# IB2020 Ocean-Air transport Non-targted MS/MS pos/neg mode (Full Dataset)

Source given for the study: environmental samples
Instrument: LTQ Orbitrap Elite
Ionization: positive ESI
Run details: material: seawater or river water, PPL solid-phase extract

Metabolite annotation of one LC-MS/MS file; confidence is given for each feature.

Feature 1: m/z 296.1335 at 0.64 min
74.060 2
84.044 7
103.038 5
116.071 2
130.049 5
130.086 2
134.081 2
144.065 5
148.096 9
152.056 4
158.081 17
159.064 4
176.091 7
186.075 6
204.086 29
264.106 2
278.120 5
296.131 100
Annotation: Likely formula C11H21NO8 ([M+H]+, ion C11H22NO8+).
Fragment ions: m/z 296.131 C11H22NO8+ (precursor); m/z 264.106 C10H18NO7+ loss of CH4O; m/z 204.086 C8H14NO5+ loss of C3H8O3; m/z 186.075 C8H12NO4+ loss of C3H10O4; m/z 176.091 C7H14NO4+ loss of C4H8O4; m/z 159.064 C7H11O4+ loss of C4H11NO4; m/z 158.081 C7H12NO3+ loss of C4H10O5; m/z 148.096 C6H14NO3+ loss of C5H8O5; m/z 144.065 C6H10NO3+ loss of C5H12O5; m/z 134.081 C5H12NO3+ loss of C6H10O5; m/z 130.086 C6H12NO2+ loss of C5H10O6; m/z 130.049 C5H8NO3+ loss of C6H14O5; m/z 116.071 C5H10NO2+ loss of C6H12O6; m/z 103.038 C4H7O3+ loss of C7H15NO5; m/z 84.044 C4H6NO+; m/z 74.060 C3H8NO+

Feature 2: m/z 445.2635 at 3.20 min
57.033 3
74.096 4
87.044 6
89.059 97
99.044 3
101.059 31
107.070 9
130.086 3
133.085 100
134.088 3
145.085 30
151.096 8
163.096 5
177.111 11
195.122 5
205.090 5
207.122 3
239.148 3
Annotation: Level 3: related to the [M+H]+ ion of undecaethylene glycol, OCCOCCOCCOCCOCCOCCOCCOCCOCCOCCOCCO, with -C3H6O (-58.0419 Da). That gives C19H40O11 ([M+H]+). The scaffold is a hypothesis.
Fragment ions: m/z 239.148 C10H23O6+; m/z 207.122 C9H19O5+; m/z 177.111 C8H17O4+; m/z 163.096 C7H15O4+; m/z 133.085 C6H13O3+; m/z 107.070 C4H11O3+; m/z 89.059 C4H9O2+; m/z 87.044 C4H7O2+

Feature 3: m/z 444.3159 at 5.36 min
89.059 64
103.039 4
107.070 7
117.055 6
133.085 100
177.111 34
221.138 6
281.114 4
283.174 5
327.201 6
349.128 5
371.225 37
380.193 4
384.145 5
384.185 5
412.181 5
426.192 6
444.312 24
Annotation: Likely formula C20H42O9 ([M+NH4]+, ion C20H46NO9+). Class: Organooxygen compounds.
Possible structures for C20H42O9 [M+NH4]+ (probability): 36% CC(C)(C)OCCOCCOCCOCCOCCOCCOCCOCCO; 6% CCC(C)OCCOCCOCCOCCOCCOCCOCCOCCO; 58% none of these
Fragment ions: m/z 444.312 C20H46NO9+ (precursor); m/z 371.225 C16H35O9+ loss of C4H11N; m/z 283.174 C12H27O7+ loss of C8H19NO2; m/z 177.111 C8H17O4+; m/z 133.085 C6H13O3+; m/z 117.055 C5H9O3+; m/z 107.070 C4H11O3+; m/z 103.039 C4H7O3+; m/z 89.059 C4H9O2+

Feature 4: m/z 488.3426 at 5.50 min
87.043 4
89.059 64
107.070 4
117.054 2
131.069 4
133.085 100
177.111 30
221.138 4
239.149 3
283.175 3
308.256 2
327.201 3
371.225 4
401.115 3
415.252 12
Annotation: Likely formula C22H46O10 ([M+NH4]+, ion C22H50NO10+).
Possible structures for C22H46O10 [M+NH4]+ (probability): 17% CCCCC(O)COCCOCCOCCOCCOCCOCCOCCOCCO; 4% CC(C)CC(O)COCCOCCOCCOCCOCCOCCOCCOCCO; 4% CCC(C)C(O)COCCOCCOCCOCCOCCOCCOCCOCCO; 4% CCCCOCCOCCOCCOCCOCCOCCOCCOCCOCCO; 71% none of these
Fragment ions: m/z 415.252 C18H39O10+ loss of C4H11N; m/z 177.111 C8H17O4+; m/z 133.085 C6H13O3+; m/z 89.059 C4H9O2+

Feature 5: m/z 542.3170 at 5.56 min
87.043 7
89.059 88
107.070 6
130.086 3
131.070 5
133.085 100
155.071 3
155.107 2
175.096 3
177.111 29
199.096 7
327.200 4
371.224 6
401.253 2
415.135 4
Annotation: Likely formula C24H44O12 ([M+NH4]+, ion C24H48NO12+).
Fragment ions: m/z 199.096 C10H15O4+; m/z 177.111 C8H17O4+; m/z 133.085 C6H13O3+; m/z 131.070 C6H11O3+; m/z 107.070 C4H11O3+; m/z 89.059 C4H9O2+; m/z 87.043 C4H7O2+

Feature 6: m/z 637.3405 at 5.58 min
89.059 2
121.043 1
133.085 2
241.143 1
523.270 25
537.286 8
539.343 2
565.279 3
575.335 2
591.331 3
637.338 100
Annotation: Likely formula C28H54O14 ([M+Na]+, ion C28H54NaO14+). This ion alone may not settle the call.
Fragment ions: m/z 637.338 C28H54NaO14+ (precursor); m/z 591.331 C27H52NaO12+ loss of CH2O2; m/z 565.279 C24H46NaO13+ loss of C4H8O; m/z 537.286 C23H46NaO12+ loss of C5H8O2; m/z 523.270 C22H44NaO12+ loss of C6H10O2; m/z 133.085 C6H13O3+; m/z 89.059 C4H9O2+

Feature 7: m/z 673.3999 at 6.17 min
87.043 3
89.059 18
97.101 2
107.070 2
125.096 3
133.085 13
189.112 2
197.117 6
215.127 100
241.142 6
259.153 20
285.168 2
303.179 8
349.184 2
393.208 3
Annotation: The ion is C31H61O15+.
Fragment ions: m/z 303.179 C15H27O6+; m/z 259.153 C13H23O5+; m/z 241.142 C13H21O4+; m/z 215.127 C11H19O4+; m/z 133.085 C6H13O3+; m/z 89.059 C4H9O2+

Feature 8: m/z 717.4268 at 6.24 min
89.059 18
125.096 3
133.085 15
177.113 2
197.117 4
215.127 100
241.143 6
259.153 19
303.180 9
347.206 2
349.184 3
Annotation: The ion is C33H65O16+.
Fragment ions: m/z 303.180 C15H27O6+; m/z 259.153 C13H23O5+; m/z 241.143 C13H21O4+; m/z 215.127 C11H19O4+; m/z 197.117 C11H17O3+; m/z 133.085 C6H13O3+; m/z 89.059 C4H9O2+

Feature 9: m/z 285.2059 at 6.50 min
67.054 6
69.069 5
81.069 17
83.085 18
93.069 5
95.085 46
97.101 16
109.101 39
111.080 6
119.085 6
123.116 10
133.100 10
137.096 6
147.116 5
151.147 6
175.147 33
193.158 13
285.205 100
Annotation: The ion is C16H29O4+.
Fragment ions: m/z 285.205 C16H29O4+ (precursor); m/z 193.158 C13H21O+ loss of C3H8O3; m/z 175.147 C13H19+ loss of C3H10O4; m/z 151.147 C11H19+ loss of C5H10O4; m/z 147.116 C11H15+ loss of C5H14O4; m/z 137.096 C9H13O+ loss of C7H16O3; m/z 133.100 C10H13+ loss of C6H16O4; m/z 123.116 C9H15+ loss of C7H14O4; m/z 119.085 C9H11+ loss of C7H18O4; m/z 111.080 C7H11O+ loss of C9H18O3; m/z 109.101 C8H13+ loss of C8H16O4; m/z 97.101 C7H13+ loss of C9H16O4; m/z 95.085 C7H11+ loss of C9H18O4; m/z 93.069 C7H9+ loss of C9H20O4; m/z 83.085 C6H11+; m/z 81.069 C6H9+; m/z 69.069 C5H9+; m/z 67.054 C5H7+

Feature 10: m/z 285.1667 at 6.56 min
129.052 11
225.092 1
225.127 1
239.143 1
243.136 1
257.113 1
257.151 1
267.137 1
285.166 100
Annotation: Likely formula C13H26O5 ([M+Na]+, ion C13H26NaO5+).
Fragment ions: m/z 285.166 C13H26NaO5+ (precursor); m/z 129.052 C4H10NaO3+ loss of C9H16O2

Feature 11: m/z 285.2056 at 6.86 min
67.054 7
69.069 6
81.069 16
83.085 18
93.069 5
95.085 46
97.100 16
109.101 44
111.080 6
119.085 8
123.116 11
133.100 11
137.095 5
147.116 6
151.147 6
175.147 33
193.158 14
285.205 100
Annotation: The ion is C16H29O4+.
Fragment ions: m/z 285.205 C16H29O4+ (precursor); m/z 193.158 C13H21O+ loss of C3H8O3; m/z 175.147 C13H19+ loss of C3H10O4; m/z 151.147 C11H19+ loss of C5H10O4; m/z 147.116 C11H15+ loss of C5H14O4; m/z 137.095 C9H13O+ loss of C7H16O3; m/z 133.100 C10H13+ loss of C6H16O4; m/z 123.116 C9H15+ loss of C7H14O4; m/z 119.085 C9H11+ loss of C7H18O4; m/z 111.080 C7H11O+ loss of C9H18O3; m/z 109.101 C8H13+ loss of C8H16O4; m/z 97.100 C7H13+ loss of C9H16O4; m/z 95.085 C7H11+ loss of C9H18O4; m/z 93.069 C7H9+ loss of C9H20O4; m/z 83.085 C6H11+; m/z 81.069 C6H9+; m/z 69.069 C5H9+; m/z 67.054 C5H7+

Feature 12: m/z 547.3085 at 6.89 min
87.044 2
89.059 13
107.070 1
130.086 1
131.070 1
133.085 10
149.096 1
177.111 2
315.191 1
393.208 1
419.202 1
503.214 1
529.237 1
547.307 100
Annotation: Likely formula C25H48O11 ([M+Na]+, ion C25H48NaO11+). This ion alone may not settle the call.
Fragment ions: m/z 547.307 C25H48NaO11+ (precursor); m/z 177.111 C8H17O4+; m/z 149.096 C10H13O+; m/z 133.085 C6H13O3+; m/z 131.070 C6H11O3+; m/z 107.070 C4H11O3+; m/z 89.059 C4H9O2+; m/z 87.044 C4H7O2+
